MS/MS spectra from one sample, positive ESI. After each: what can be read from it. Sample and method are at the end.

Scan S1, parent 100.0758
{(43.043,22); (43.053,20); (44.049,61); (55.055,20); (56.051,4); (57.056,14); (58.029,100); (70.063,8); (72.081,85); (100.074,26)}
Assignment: Ion C5H10NO+, likely [M+H]+ of C5H9NO; structure open. Observed at 14.8 min.
Peak formulas, by exact mass: m/z 72.081 C4H10N+ (loss of CO); m/z 58.029 C2H4NO+ (loss of C3H6); m/z 56.051 C3H6N+ (loss of C2H4O); m/z 55.055 C4H7+ (loss of CH3NO); m/z 44.049 C2H6N+ (loss of C3H4O)

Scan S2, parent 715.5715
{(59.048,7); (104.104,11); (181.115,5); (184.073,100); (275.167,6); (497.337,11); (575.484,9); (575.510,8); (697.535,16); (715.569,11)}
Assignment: Level 3: SM 35:2;O2 | C40H79N2O6P | [M+H]+. Observed at 8.7 min.
Peak formulas, by exact mass: m/z 715.569 C40H80N2O6P+ (precursor); m/z 697.535 C40H76NO6P+•; m/z 59.048 C3H7O+

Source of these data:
Sample origin: Homo sapiens
Instrument: 6545 Q-TOF LC/MS
Sample metadata: dose: 10 uL injection
Study: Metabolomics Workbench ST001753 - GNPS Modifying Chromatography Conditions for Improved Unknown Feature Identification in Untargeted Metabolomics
